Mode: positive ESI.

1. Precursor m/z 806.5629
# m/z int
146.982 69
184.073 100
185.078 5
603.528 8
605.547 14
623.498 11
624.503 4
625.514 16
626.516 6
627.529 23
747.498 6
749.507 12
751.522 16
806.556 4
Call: Ion C46H81NO8P+, likely [M+H]+ of C46H80NO8P; structure open. Class: Glycerophospholipids. RT = 8.9 min.
Assigned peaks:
  184.073 C5H15NO4P+
  747.498 C43H72O8P+ (C3H9N lost)
  749.507 C43H74O8P+ (C3H7N lost)
  751.522 C43H76O8P+ (C3H5N lost)

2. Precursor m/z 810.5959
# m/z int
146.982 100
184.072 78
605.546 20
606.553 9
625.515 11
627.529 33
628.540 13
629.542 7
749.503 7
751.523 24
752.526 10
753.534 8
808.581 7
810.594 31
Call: Ion formula C44H86NNaO8P+; adduct and structure open. Class: Glycerophospholipids. RT = 9.3 min.
Assigned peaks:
  751.523 C41H77NaO8P+ (C3H9N lost)
  753.534 C41H79NaO8P+ (C3H7N lost)
  810.594 C44H86NNaO8P+ (precursor)

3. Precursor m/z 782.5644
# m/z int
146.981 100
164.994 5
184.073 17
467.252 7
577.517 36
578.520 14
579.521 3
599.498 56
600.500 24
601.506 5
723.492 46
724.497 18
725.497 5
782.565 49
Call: Ion formula C42H82NNaO8P+; adduct and structure open. Class: Glycerophospholipids. RT = 9.4 min.
Assigned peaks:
  467.252 C23H41NaO6P+
  723.492 C39H73NaO8P+ (C3H9N lost)
  782.565 C42H82NNaO8P+ (precursor)

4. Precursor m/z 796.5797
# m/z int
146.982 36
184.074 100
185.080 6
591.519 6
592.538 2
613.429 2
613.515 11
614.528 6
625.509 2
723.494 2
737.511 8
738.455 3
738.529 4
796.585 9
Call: Best ion formula, uncertain: C45H83NO8P+. RT = 7.3 min.
Assigned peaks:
  737.511 C42H74O8P+ (C3H9N lost)
  796.585 C45H83NO8P+ (precursor)

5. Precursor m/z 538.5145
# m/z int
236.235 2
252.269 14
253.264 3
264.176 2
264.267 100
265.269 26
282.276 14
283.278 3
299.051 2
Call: Lipid Cer 18:1;O2/16:0 (C34H67NO3, [M+H]+), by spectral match. (ceramide). RT = 9.4 min.
Assigned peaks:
  252.269 C17H34N+
  264.267 C18H34N+

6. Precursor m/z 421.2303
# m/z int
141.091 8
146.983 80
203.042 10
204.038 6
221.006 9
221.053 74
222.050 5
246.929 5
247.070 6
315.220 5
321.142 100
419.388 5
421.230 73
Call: Ion C18H39NaO7P+, likely [M+Na]+ of C18H39O7P; structure open. Class: Organic phosphoric acids and derivatives. RT = 9.1 min.
Chance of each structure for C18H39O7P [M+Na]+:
  Tri(butoxyethyl)phosphate, CCCCOCCOP(=O)(OCCOCCCC)OCCOCCCC 17%
  none of these 83%
Assigned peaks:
  141.091 C8H13O2+
  203.042 C6H13NaO4P+
  247.070 C8H17NaO5P+
  321.142 C12H27NaO6P+
  421.230 C18H39NaO7P+ (precursor)

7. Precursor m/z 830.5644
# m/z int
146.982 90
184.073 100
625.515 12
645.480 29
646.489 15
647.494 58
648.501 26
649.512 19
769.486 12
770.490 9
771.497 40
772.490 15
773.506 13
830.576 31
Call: Ion formula C46H82NNaO8P+; adduct and structure open. Class: Glycerophospholipids. RT = 7.7 min.
Assigned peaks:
  771.497 C43H73NaO8P+ (C3H9N lost)
  772.490 C42H72NNaO8P+ (C4H10 lost)
  773.506 C43H75NaO8P+ (C3H7N lost)

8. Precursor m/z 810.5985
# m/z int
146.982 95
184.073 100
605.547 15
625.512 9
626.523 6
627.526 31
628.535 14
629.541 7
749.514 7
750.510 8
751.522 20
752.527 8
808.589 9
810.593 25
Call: Ion formula C44H86NNaO8P+; adduct and structure open. Class: Glycerophospholipids. RT = 9.8 min.
Assigned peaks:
  628.535 C35H76NNaO4P+
  751.522 C41H77NaO8P+ (C3H9N lost)

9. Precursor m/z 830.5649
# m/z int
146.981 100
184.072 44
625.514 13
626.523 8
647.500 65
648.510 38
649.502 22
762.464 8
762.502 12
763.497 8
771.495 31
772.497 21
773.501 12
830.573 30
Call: Lipid PC 38:5 (C46H82NO8P, [M+Na]+); chains and positions are not fixed. RT = 8.5 min.
Assigned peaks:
  762.502 C41H74NNaO8P+ (C5H8 lost)
  771.495 C43H73NaO8P+ (C3H9N lost)
  773.501 C43H75NaO8P+ (C3H7N lost)
  830.573 C46H82NNaO8P+ (precursor)

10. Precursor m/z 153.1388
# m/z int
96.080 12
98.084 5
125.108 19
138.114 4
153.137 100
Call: Ion formula C9H17N2+; adduct and structure open. RT = 9.2 min.
Assigned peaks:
  96.080 C6H10N+ (C3H7N lost)
  125.108 C7H13N2+ (C2H4 lost)
  153.137 C9H17N2+ (precursor)

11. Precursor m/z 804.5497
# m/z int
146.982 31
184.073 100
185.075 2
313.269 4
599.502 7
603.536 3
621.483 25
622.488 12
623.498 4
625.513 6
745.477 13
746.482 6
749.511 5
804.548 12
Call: Ion formula C44H80NNaO8P+; adduct and structure open. Class: Glycerophospholipids. RT = 8.0 min.
Assigned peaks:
  745.477 C41H71NaO8P+ (C3H9N lost)
  804.548 C44H80NNaO8P+ (precursor)

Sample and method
Source given for the study: animalia
Mass spectrometer: maXis
Preparation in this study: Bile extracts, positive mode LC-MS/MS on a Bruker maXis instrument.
Sample: method: positive mode LC-MS/MS, maXis; material: bile
Title: Bile Extracts from over 1600 animals Positive mode
Accession: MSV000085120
